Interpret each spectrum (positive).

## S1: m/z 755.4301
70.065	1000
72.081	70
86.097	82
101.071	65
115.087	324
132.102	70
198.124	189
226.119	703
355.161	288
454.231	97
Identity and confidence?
Likely formula C34H58N8O11 ([M+H]+, ion C34H59N8O11+). RT 192 s.
Fragment ions: 70.065 C4H8N+; 72.081 C4H10N+; 86.097 C5H12N+; 101.071 C4H9N2O+; 115.087 C5H11N2O+; 132.102 C6H14NO2+; 198.124 C9H16N3O2+; 226.119 C10H16N3O3+; 355.161 C15H23N4O6+; 454.231 C20H32N5O7+

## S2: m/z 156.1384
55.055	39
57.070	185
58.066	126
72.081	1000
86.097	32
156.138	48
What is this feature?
Ion formula C9H18NO+; adduct and structure open. RT 199 s.
Ranked candidates: Imagabalin, CCCC(C)CC(N)CC(=O)O as [M+H-H2O]+: 25%; 3-methyl-N-(2-methylprop-2-enyl)butanamide, C=C(C)CNC(=O)CC(C)C as [M+H]+: 5%; not listed: 70%
Fragment ions: 57.070 C4H9+ (loss of C5H9NO); 58.066 C3H8N+ (loss of C6H10O); 72.081 C4H10N+ (loss of C5H8O); 156.138 C9H18NO+ precursor

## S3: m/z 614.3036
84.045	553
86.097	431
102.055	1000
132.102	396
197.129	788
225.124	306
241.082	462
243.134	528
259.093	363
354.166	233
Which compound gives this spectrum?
Likely formula C27H43N5O11 ([M+H]+, ion C27H44N5O11+). Class: Polypeptides. RT 201 s.
Ranked candidates for C27H43N5O11 [M+H]+: CC(C)CC(NC(=O)C(CCC(=O)O)NC(=O)C(CCC(=O)O)NC(=O)C(CC(C)C)NC(=O)C1CCC(=O)N1)C(=O)O (in silico): 11%; CCC(C)C(NC(=O)C(CCC(=O)O)NC(=O)C(CCC(=O)O)NC(=O)C(NC(=O)C1CCC(=O)N1)C(C)CC)C(=O)O (in silico): 5%; not listed: 84%
Fragment ions: 84.045 C4H6NO+; 86.097 C5H12N+; 102.055 C4H8NO2+; 132.102 C6H14NO2+; 197.129 C10H17N2O2+; 225.124 C11H17N2O3+; 241.082 C10H13N2O5+; 243.134 C11H19N2O4+; 259.093 C10H15N2O6+; 354.166 C16H24N3O6+

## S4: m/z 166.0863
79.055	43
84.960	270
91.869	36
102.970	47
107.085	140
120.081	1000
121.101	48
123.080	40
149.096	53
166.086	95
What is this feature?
Likely formula C9H11NO2 ([M+H]+, ion C9H12NO2+). RT 203 s.
Ranked candidates for C9H11NO2 [M+H]+: Phenylalanine, NC(Cc1ccccc1)C(=O)O: 20%; not listed: 80%
Fragment ions: 79.055 C6H7+ (loss of C3H5NO2); 107.085 C8H11+ (loss of CHNO2); 120.081 C8H10N+ (loss of CH2O2); 166.086 C9H12NO2+ precursor

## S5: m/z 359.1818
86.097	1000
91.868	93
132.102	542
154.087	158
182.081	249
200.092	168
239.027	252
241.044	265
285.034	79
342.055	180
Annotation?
Likely formula C16H26N2O7 ([M+H]+, ion C16H27N2O7+). Class: Carboxylic acids and derivatives. RT 204 s.
Fragment ions: 86.097 C5H12N+; 132.102 C6H14NO2+; 154.087 C8H12NO2+; 182.081 C9H12NO3+ (loss of C7H15NO4); 200.092 C9H14NO4+ (loss of C7H13NO3)

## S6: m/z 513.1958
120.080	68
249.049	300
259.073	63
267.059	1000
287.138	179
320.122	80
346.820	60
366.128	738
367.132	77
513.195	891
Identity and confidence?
Unknown. RT 205 s.

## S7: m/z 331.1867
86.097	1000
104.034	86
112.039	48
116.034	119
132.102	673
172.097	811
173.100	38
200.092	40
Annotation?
Likely formula C15H26N2O6 ([M+H]+, ion C15H27N2O6+). Class: Carboxylic acids and derivatives. RT 206 s.
Fragment ions: 86.097 C5H12N+; 104.034 C3H6NO3+; 112.039 C5H6NO2+; 116.034 C4H6NO3+; 132.102 C6H14NO2+ (loss of C9H13NO4); 172.097 C8H14NO3+ (loss of C7H13NO3)

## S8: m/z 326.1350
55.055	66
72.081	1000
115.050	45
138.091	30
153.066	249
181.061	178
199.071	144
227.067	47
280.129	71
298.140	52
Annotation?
Tentative composition C14H20N3O6+. RT 206 s.
Fragment ions: 55.055 C4H7+; 72.081 C4H10N+; 115.050 C4H7N2O2+; 153.066 C7H9N2O2+ (loss of C7H11NO4); 181.061 C8H9N2O3+ (loss of C6H11NO3); 199.071 C8H11N2O4+ (loss of C6H9NO2); 227.067 C9H11N2O5+ (loss of C5H9NO); 280.129 C13H18N3O4+ (loss of CH2O2); 298.140 C13H20N3O5+ (loss of CO)

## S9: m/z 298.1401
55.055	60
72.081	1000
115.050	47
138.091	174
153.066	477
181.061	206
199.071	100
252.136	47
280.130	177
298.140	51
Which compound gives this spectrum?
Ion formula C13H20N3O5+; adduct and structure open. Class: Carboxylic acids and derivatives. RT 206 s.
Fragment ions: 55.055 C4H7+; 72.081 C4H10N+; 115.050 C4H7N2O2+ (loss of C9H13NO3); 138.091 C8H12NO+ (loss of C5H8N2O4); 153.066 C7H9N2O2+ (loss of C6H11NO3); 181.061 C8H9N2O3+ (loss of C5H11NO2); 199.071 C8H11N2O4+ (loss of C5H9NO); 280.130 C13H18N3O4+ (loss of H2O); 298.140 C13H20N3O5+ precursor

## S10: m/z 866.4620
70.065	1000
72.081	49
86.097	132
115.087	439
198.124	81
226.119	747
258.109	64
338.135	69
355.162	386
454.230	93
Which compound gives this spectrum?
Ion formula C39H64N9O13+; adduct and structure open. Class: Polypeptides. RT 209 s.
Fragment ions: 70.065 C4H8N+; 72.081 C4H10N+; 86.097 C5H12N+; 115.087 C5H11N2O+; 198.124 C9H16N3O2+; 226.119 C10H16N3O3+; 258.109 C10H16N3O5+

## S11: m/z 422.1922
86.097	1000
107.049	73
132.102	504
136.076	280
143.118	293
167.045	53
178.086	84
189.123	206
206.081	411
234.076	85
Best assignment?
Likely formula C20H27N3O7 ([M+H]+, ion C20H28N3O7+). Class: Polypeptides. RT 210 s.
Fragment ions: 86.097 C5H12N+; 107.049 C7H7O+; 132.102 C6H14NO2+; 136.076 C8H10NO+; 143.118 C7H15N2O+; 167.045 C7H7N2O3+; 178.086 C10H12NO2+; 189.123 C8H17N2O3+; 206.081 C11H12NO3+; 234.076 C12H12NO4+ (loss of C8H16N2O3)

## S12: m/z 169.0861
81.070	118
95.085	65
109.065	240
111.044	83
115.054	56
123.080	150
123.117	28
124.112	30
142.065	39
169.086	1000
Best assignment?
Likely formula C9H12O3 ([M+H]+, ion C9H13O3+). RT 214 s.
Ranked candidates for C9H12O3 [M+H]+: 3-methyl-2-(3-oxobutyl)-2H-furan-5-one, CC(=O)CCC1OC(=O)C=C1C: 15%; CC(=O)CCC1=C(C)COC1=O (in silico): 8%; 3,5-dimethyl-5-(2-oxopropyl)furan-2-one, CC(=O)CC1(C)C=C(C)C(=O)O1: 5%; 2-(3-oxobutyl)cyclopentane-1,3-dione, CC(=O)CCC1C(=O)CCC1=O: 3%; not listed: 69%
Fragment ions: 81.070 C6H9+ (loss of C3H4O3); 95.085 C7H11+ (loss of C2H2O3); 109.065 C7H9O+ (loss of C2H4O2); 111.044 C6H7O2+ (loss of C3H6O); 115.054 C9H7+ (loss of 3 H2O); 123.080 C8H11O+ (loss of CH2O2); 169.086 C9H13O3+ precursor

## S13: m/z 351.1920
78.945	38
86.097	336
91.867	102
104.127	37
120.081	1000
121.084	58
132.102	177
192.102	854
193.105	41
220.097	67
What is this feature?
Likely formula C18H26N2O5 ([M+H]+, ion C18H27N2O5+). Class: Carboxylic acids and derivatives. RT 228 s.
Fragment ions: 86.097 C5H12N+; 120.081 C8H10N+; 132.102 C6H14NO2+; 192.102 C11H14NO2+ (loss of C7H13NO3); 220.097 C12H14NO3+ (loss of C6H13NO2)

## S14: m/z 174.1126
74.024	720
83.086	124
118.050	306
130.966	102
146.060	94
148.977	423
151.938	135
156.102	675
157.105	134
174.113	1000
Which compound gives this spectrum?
Likely formula C8H15NO3 ([M+H]+, ion C8H16NO3+). RT 241 s.
Fragment ions: 74.024 C2H4NO2+ (loss of C6H12O); 83.086 C6H11+ (loss of C2H5NO3); 118.050 C4H8NO3+ (loss of C4H8); 156.102 C8H14NO2+ (loss of H2O); 174.113 C8H16NO3+ precursor

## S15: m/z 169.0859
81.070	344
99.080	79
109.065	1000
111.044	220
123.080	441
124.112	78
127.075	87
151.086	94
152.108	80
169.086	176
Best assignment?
Likely formula C9H12O3 ([M+H]+, ion C9H13O3+). RT 244 s.
Ranked candidates for C9H12O3 [M+H]+: 3-methyl-2-(3-oxobutyl)-2H-furan-5-one, CC(=O)CCC1OC(=O)C=C1C: 40%; 3,5-dimethyl-5-(2-oxopropyl)furan-2-one, CC(=O)CC1(C)C=C(C)C(=O)O1: 10%; CC(=O)CCC1=C(C)COC1=O (in silico): 5%; not listed: 45%
Fragment ions: 81.070 C6H9+ (loss of C3H4O3); 99.080 C6H11O+ (loss of C3H2O2); 109.065 C7H9O+ (loss of C2H4O2); 111.044 C6H7O2+ (loss of C3H6O); 123.080 C8H11O+ (loss of CH2O2); 127.075 C7H11O2+ (loss of C2H2O); 169.086 C9H13O3+ precursor

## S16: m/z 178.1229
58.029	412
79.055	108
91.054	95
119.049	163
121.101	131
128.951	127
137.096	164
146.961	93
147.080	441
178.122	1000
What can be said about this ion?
Ion formula C11H16NO+; adduct and structure open. RT 253 s.
Fragment ions: 58.029 C2H4NO+ (loss of C9H12); 79.055 C6H7+ (loss of C5H9NO); 91.054 C7H7+ (loss of C4H9NO); 119.049 C8H7O+ (loss of C3H9N); 121.101 C9H13+ (loss of C2H3NO); 137.096 C9H13O+ (loss of C2H3N); 147.080 C10H11O+ (loss of CH5N); 178.122 C11H16NO+ precursor

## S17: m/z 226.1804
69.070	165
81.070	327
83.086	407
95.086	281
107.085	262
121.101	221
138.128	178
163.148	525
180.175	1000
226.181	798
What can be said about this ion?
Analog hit: FA 13:1;O2 | [M+H-H2O]+ | delta -0.9840 | +HN -O. Ion formula C13H24NO2+. Probably O replaced by NH (such as acid to amide); the site is not known. The scaffold is a hypothesis. RT 258 s.
Fragment ions: 69.070 C5H9+ (loss of C8H15NO2); 81.070 C6H9+ (loss of C7H15NO2); 83.086 C6H11+ (loss of C7H13NO2); 95.086 C7H11+ (loss of C6H13NO2); 107.085 C8H11+ (loss of C5H13NO2); 121.101 C9H13+ (loss of C4H11NO2); 138.128 C9H16N+ (loss of C4H8O2); 163.148 C12H19+ (loss of CH5NO2); 180.175 C12H22N+ (loss of CH2O2); 226.181 C13H24NO2+ precursor

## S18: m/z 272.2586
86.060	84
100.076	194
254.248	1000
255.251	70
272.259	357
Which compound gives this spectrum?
Likely formula C16H33NO2 ([M+H]+, ion C16H34NO2+). RT 309 s.
Ranked candidates for C16H33NO2 [M+H]+: CCCCCCCCCCCCN1CCOC(O)C1 (in silico): 11%; not listed: 89%
Fragment ions: 86.060 C4H8NO+ (loss of C12H26O); 100.076 C5H10NO+ (loss of C11H24O); 254.248 C16H32NO+ (loss of H2O); 272.259 C16H34NO2+ precursor

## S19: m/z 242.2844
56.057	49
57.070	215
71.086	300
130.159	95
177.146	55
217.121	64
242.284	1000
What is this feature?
Ion formula C16H36N+; adduct and structure open. Class: Organonitrogen compounds. RT 321 s.
Fragment ions: 57.070 C4H9+ (loss of C12H27N); 71.086 C5H11+ (loss of C11H25N); 130.159 C8H20N+ (loss of C8H16); 242.284 C16H36N+ precursor

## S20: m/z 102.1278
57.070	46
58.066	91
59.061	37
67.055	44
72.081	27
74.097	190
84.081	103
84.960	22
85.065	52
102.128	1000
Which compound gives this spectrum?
Likely formula C6H15N ([M+H]+, ion C6H16N+). Class: Organonitrogen compounds. RT 322 s.
Ranked candidates for C6H15N [M+H]+: Triethylamine, CCN(CC)CC: 35%; N,N-dimethylbutylamine, CCCCN(C)C: 4%; hexylamine, CCCCCCN: 3%; not listed: 58%
Fragment ions: 57.070 C4H9+ (loss of C2H7N); 58.066 C3H8N+ (loss of C3H8); 72.081 C4H10N+ (loss of C2H6); 74.097 C4H12N+ (loss of C2H4); 102.128 C6H16N+ precursor

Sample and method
Source: Pseudomonas psychrophila
Instrument: Q Exactive
Preparation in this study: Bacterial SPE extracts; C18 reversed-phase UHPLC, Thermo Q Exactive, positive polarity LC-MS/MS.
Study design: Extracts of Pseudomonas psychrophila isolates from cheese were profiled by untargeted LC-MS/MS. Some cultures were grown with added iron (3 mM Fe), alongside blanks and standard mixes.
Treatment: 3 mM iron added
Dose: 3 mM
Method: C18 RP, positive, Q Exactive
Dataset: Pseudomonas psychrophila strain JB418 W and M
